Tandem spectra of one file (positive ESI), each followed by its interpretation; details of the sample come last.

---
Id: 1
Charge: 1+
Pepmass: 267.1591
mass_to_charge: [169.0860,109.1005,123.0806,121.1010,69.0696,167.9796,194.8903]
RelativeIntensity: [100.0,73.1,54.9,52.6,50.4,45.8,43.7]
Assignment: Composition C15H23O4+; not identified further. Estimated probability 0.96. Retention 2.3 min. Collision energy 30.
Fragment ions: 69.0696 C5H9+ (loss of C10H14O4); 109.1005 C8H13+ (loss of C7H10O4); 121.1010 C9H13+ (loss of C6H10O4); 123.0806 C8H11O+ (loss of C7H12O3); 169.0860 C9H13O3+ (loss of C6H10O)

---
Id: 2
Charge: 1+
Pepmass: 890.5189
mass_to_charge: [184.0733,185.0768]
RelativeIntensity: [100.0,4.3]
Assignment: Unassigned. Retention 2.3 min. Collision energy 30.

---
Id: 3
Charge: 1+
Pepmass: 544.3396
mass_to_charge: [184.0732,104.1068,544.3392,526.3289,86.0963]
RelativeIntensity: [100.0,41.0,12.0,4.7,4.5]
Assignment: LPC 20:4, C28H50NO7P, [M+H]+; lysophosphatidylcholine by its class-specific fragments. Double-bond position and branching are not determined. Retention 2.3 min. Collision energy 30.
Fragment ions: 86.0963 C5H12N+; 104.1068 C5H14NO+; 184.0732 C5H15NO4P+; 526.3289 C28H49NO6P+ (loss of H2O); 544.3392 C28H51NO7P+ precursor

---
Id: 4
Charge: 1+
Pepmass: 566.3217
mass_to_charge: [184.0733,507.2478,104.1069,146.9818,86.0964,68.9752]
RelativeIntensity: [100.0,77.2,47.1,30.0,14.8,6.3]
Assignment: Composition C28H50NNaO7P+; not identified further. Class: Glycerophospholipids. Estimated probability 1.00. Retention 2.3 min. Collision energy 30.
Fragment ions: 86.0964 C5H12N+; 104.1069 C5H14NO+; 146.9818 C2H5NaO4P+; 507.2478 C25H41NaO7P+ (loss of C3H9N)

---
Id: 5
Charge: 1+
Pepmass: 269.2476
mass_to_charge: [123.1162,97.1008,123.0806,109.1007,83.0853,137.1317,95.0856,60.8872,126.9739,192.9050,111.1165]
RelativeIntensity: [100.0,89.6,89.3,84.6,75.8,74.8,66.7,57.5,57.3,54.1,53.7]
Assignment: Composition C17H33O2+; not identified further. Estimated probability 0.94. Retention 2.3 min. Collision energy 30.
Fragment ions: 83.0853 C6H11+ (loss of C11H22O2); 95.0856 C7H11+ (loss of C10H22O2); 97.1008 C7H13+ (loss of C10H20O2); 109.1007 C8H13+ (loss of C9H20O2); 111.1165 C8H15+ (loss of C9H18O2); 123.0806 C8H11O+ (loss of C9H22O); 123.1162 C9H15+ (loss of C8H18O2); 137.1317 C10H17+ (loss of C7H16O2)
Chance of each structure for C17H32O2 [M+H]+: pentadec-14-enyl acetate, C=CCCCCCCCCCCCCCOC(C)=O: 0.20; other: 0.80

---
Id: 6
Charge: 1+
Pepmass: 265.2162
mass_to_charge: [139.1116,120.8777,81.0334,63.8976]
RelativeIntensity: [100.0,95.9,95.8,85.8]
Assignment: Composition C17H29O2+; not identified further. Another ion of the same compound would help confirm this. Estimated probability 0.91. Retention 2.3 min. Collision energy 30.
Fragment ions: 81.0334 C5H5O+ (loss of C12H24O); 139.1116 C9H15O+ (loss of C8H14O)

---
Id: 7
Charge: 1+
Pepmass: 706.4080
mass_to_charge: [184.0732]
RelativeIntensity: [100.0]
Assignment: Unknown. Retention 2.3 min. Collision energy 30.

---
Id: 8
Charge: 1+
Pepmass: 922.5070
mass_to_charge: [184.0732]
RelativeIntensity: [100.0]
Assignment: No confident match or formula. Retention 2.3 min. Collision energy 30.

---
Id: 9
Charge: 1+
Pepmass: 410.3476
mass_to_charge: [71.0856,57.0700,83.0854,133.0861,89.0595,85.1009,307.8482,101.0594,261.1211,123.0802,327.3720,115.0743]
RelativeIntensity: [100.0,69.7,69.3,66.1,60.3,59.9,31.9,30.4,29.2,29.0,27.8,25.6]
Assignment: Likely formula C21H44O6 ([M+NH4]+, ion C21H48NO6+). Class: Organooxygen compounds. Estimated probability 0.93. Retention 2.3 min. Collision energy 30.
Fragment ions: 57.0700 C4H9+; 71.0856 C5H11+; 83.0854 C6H11+; 85.1009 C6H13+; 101.0594 C5H9O2+; 115.0743 C6H11O2+; 123.0802 C8H11O+
Chance of each structure for C21H44O6 [M+NH4]+: CCCCCCCCCCOCC(C)OCCOCCOCCOCCO (in silico): 0.09; CCCCCCCCCCOCCCOCCOCCOCCOCCO (in silico): 0.05; other: 0.86

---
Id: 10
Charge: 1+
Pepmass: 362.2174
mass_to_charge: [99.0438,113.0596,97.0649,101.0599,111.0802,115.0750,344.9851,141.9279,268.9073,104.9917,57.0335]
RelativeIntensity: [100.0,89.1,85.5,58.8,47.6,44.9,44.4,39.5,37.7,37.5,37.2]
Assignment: Composition C17H32NO7+; not identified further. Estimated probability 0.97. Retention 2.3 min. Collision energy 30.
Fragment ions: 57.0335 C3H5O+; 97.0649 C6H9O+; 99.0438 C5H7O2+; 101.0599 C5H9O2+; 111.0802 C7H11O+; 113.0596 C6H9O2+; 115.0750 C6H11O2+

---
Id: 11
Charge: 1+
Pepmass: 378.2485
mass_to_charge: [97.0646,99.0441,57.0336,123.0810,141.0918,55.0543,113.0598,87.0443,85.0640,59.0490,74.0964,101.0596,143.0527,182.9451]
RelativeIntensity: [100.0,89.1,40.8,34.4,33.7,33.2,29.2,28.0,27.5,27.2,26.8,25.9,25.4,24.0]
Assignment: Composition C18H36NO7+; not identified further. Estimated probability 0.98. Retention 2.3 min. Collision energy 30.
Fragment ions: 55.0543 C4H7+; 57.0336 C3H5O+; 59.0490 C3H7O+; 85.0640 C5H9O+; 87.0443 C4H7O2+; 97.0646 C6H9O+; 99.0441 C5H7O2+; 101.0596 C5H9O2+; 113.0598 C6H9O2+; 123.0810 C8H11O+

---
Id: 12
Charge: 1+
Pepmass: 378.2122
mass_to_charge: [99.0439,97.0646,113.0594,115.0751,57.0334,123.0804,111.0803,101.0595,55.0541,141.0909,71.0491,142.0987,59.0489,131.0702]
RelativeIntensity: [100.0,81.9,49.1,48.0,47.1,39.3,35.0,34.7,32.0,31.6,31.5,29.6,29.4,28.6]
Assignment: Tentative composition C17H32NO8+. Estimated probability 0.82. Retention 2.4 min. Collision energy 30.
Fragment ions: 55.0541 C4H7+; 57.0334 C3H5O+; 59.0489 C3H7O+; 71.0491 C4H7O+; 97.0646 C6H9O+; 99.0439 C5H7O2+; 101.0595 C5H9O2+; 111.0803 C7H11O+; 113.0594 C6H9O2+; 115.0751 C6H11O2+; 123.0804 C8H11O+; 131.0702 C6H11O3+; 141.0909 C8H13O2+

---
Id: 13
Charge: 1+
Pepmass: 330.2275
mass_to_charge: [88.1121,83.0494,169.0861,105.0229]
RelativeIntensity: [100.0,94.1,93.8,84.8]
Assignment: Composition C17H32NO5+; not identified further. Estimated probability 0.96. Retention 2.4 min. Collision energy 30.
Fragment ions: 83.0494 C5H7O+; 88.1121 C5H14N+; 169.0861 C9H13O3+ (loss of C8H19NO2)

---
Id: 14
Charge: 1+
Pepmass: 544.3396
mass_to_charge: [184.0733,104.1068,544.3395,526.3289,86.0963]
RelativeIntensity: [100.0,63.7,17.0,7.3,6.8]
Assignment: [M+H]+ of LPC 20:4, C28H50NO7P (rule-based lipid annotation). Retention 2.4 min. Collision energy 30.
Fragment ions: 86.0963 C5H12N+; 104.1068 C5H14NO+; 184.0733 C5H15NO4P+; 526.3289 C28H49NO6P+ (loss of H2O); 544.3395 C28H51NO7P+ precursor

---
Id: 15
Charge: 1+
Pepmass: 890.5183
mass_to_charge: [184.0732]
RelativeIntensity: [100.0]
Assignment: Not annotated. Retention 2.4 min. Collision energy 30.

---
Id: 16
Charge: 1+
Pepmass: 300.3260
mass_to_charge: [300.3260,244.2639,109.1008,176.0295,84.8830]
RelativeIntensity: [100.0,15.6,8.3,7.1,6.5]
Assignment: Composition C19H42NO+; not identified further. Estimated probability 0.90. Retention 2.4 min. Collision energy 30.
Fragment ions: 109.1008 C8H13+ (loss of C11H29NO); 244.2639 C15H34NO+ (loss of C4H8); 300.3260 C19H42NO+ precursor

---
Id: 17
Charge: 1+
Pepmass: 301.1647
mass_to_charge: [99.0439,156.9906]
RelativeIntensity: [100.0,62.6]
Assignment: Composition C15H25O6+; not identified further. Another ion of the same compound would help confirm this. Estimated probability 0.92. Retention 2.4 min. Collision energy 30.
Fragment ions: 99.0439 C5H7O2+

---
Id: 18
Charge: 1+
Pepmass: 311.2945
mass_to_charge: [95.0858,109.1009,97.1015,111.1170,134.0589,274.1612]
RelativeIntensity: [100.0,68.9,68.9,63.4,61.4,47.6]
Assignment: Composition C20H39O2+; not identified further. Estimated probability 0.98. Retention 2.4 min. Collision energy 30.
Fragment ions: 95.0858 C7H11+; 97.1015 C7H13+; 109.1009 C8H13+; 111.1170 C8H15+

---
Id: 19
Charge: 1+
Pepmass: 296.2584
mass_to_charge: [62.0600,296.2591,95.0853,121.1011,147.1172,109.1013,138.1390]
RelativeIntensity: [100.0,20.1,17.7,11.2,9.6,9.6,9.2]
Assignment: Level 3: NAE 16:2 | C18H33NO2 | [M+H]+. Retention 2.4 min. Collision energy 30.
Fragment ions: 62.0600 C2H8NO+; 95.0853 C7H11+; 109.1013 C8H13+ (loss of C10H21NO2); 121.1011 C9H13+ (loss of C9H21NO2); 147.1172 C11H15+ (loss of C7H19NO2); 296.2591 C18H34NO2+ precursor

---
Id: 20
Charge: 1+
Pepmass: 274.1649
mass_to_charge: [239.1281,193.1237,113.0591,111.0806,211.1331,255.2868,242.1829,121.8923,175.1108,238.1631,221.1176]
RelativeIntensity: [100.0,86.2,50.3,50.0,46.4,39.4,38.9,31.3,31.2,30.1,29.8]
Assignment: Likely formula C13H20O5 ([M+NH4]+, ion C13H24NO5+). Estimated probability 0.94. Retention 2.4 min. Collision energy 30.
Fragment ions: 111.0806 C7H11O+ (loss of C6H13NO4); 113.0591 C6H9O2+ (loss of C7H15NO3); 175.1108 C12H15O+ (loss of CH9NO4); 211.1331 C12H19O3+ (loss of CH5NO2); 221.1176 C13H17O3+ (loss of 2 H2O + NH3); 239.1281 C13H19O4+ (loss of H2O + NH3)

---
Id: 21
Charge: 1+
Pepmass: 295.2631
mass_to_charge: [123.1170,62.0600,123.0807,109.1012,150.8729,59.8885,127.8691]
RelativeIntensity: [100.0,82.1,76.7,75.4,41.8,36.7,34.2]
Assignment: Composition C19H35O2+; not identified further. Estimated probability 0.92. Retention 2.4 min. Collision energy 30.
Fragment ions: 109.1012 C8H13+ (loss of C11H22O2); 123.0807 C8H11O+ (loss of C11H24O); 123.1170 C9H15+ (loss of C10H20O2)

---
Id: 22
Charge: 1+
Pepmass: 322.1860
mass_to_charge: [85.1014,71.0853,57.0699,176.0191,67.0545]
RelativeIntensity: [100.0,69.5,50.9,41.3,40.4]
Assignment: Tentative composition C14H28NO7+. Another ion of the same compound would help confirm this. Estimated probability 0.86. Retention 2.4 min. Collision energy 30.
Fragment ions: 57.0699 C4H9+; 67.0545 C5H7+; 71.0853 C5H11+; 85.1014 C6H13+; 176.0191 C5H6NO6+ (loss of C9H22O)

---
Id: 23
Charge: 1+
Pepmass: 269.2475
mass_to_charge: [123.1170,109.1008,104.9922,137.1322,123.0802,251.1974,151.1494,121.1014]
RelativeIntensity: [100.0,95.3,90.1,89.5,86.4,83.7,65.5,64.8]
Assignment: Composition C17H33O2+; not identified further. Estimated probability 0.92. Retention 2.4 min. Collision energy 30.
Fragment ions: 109.1008 C8H13+ (loss of C9H20O2); 121.1014 C9H13+ (loss of C8H20O2); 123.0802 C8H11O+ (loss of C9H22O); 123.1170 C9H15+ (loss of C8H18O2); 137.1322 C10H17+ (loss of C7H16O2)

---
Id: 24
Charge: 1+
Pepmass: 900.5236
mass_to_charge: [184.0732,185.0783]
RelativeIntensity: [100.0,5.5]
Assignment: Not annotated. Retention 2.4 min. Collision energy 30.

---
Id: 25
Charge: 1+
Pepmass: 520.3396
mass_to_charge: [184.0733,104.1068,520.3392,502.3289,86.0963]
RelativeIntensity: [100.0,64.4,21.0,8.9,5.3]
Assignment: Level 3: LPC 18:2 | C26H50NO7P | [M+H]+. Double-bond position and branching are not determined. Retention 2.4 min. Collision energy 30.
Fragment ions: 86.0963 C5H12N+; 104.1068 C5H14NO+; 184.0733 C5H15NO4P+; 502.3289 C26H49NO6P+ (loss of H2O); 520.3392 C26H51NO7P+ precursor

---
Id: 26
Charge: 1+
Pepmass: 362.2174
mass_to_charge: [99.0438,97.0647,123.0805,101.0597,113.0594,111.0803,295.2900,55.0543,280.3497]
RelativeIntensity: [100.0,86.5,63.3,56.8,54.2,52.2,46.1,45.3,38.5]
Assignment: Composition C17H32NO7+; not identified further. Estimated probability 0.97. Retention 2.4 min. Collision energy 30.
Fragment ions: 55.0543 C4H7+; 97.0647 C6H9O+; 99.0438 C5H7O2+; 101.0597 C5H9O2+; 111.0803 C7H11O+; 113.0594 C6H9O2+; 123.0805 C8H11O+

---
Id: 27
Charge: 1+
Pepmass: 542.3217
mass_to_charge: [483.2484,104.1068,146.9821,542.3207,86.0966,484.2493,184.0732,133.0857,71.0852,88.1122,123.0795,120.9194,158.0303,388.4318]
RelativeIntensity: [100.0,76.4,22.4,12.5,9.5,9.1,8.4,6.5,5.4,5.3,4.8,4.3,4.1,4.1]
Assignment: Likely formula C26H50NO7P ([M+Na]+, ion C26H50NNaO7P+). Class: Glycerophospholipids. Estimated probability 0.97. Retention 2.4 min. Collision energy 30.
Fragment ions: 71.0852 C5H11+; 86.0966 C5H12N+; 88.1122 C5H14N+; 104.1068 C5H14NO+; 123.0795 C8H11O+; 146.9821 C2H5NaO4P+; 483.2484 C23H41NaO7P+ (loss of C3H9N); 542.3207 C26H50NNaO7P+ precursor

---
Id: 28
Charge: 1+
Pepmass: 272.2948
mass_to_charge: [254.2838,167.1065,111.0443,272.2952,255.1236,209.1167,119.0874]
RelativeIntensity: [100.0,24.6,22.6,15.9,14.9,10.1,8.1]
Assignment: Likely formula C17H37NO ([M+H]+, ion C17H38NO+). Estimated probability 0.97. Retention 2.4 min. Collision energy 30.
Fragment ions: 254.2838 C17H36N+ (loss of H2O); 272.2952 C17H38NO+ precursor

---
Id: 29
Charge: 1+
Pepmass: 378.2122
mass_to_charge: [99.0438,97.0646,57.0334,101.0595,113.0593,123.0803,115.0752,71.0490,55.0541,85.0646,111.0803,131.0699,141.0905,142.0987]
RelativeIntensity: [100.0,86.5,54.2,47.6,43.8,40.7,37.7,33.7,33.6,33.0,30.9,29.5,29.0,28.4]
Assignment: Tentative composition C17H32NO8+. Estimated probability 0.57. Retention 2.5 min. Collision energy 30.
Fragment ions: 55.0541 C4H7+; 57.0334 C3H5O+; 71.0490 C4H7O+; 85.0646 C5H9O+; 97.0646 C6H9O+; 99.0438 C5H7O2+; 101.0595 C5H9O2+; 111.0803 C7H11O+; 113.0593 C6H9O2+; 115.0752 C6H11O2+; 123.0803 C8H11O+; 131.0699 C6H11O3+; 141.0905 C8H13O2+

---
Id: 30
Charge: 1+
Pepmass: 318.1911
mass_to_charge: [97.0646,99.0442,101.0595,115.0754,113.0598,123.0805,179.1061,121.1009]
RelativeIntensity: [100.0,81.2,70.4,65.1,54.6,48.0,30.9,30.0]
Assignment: Likely formula C15H24O6 ([M+NH4]+, ion C15H28NO6+). Estimated probability 0.86. Retention 2.5 min. Collision energy 30.
Fragment ions: 97.0646 C6H9O+; 99.0442 C5H7O2+; 101.0595 C5H9O2+; 113.0598 C6H9O2+; 115.0754 C6H11O2+; 121.1009 C9H13+ (loss of C6H15NO6); 123.0805 C8H11O+ (loss of C7H17NO5)

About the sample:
Species: Caenorhabditis elegans
MS platform: Thermo Orbitrap ID-X Tribrid
Study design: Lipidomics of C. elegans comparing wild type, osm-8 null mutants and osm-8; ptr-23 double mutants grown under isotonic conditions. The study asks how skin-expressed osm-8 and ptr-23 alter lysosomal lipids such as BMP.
This injection: method: positive mode lipidomics, C18; time: day 1 adult; medium: NGM plates with OP50, 51 mM NaCl; genotype: osm-8(dr170) ptr-23(dr180) double mutant; material: whole worms (day 1 adults)
Dataset: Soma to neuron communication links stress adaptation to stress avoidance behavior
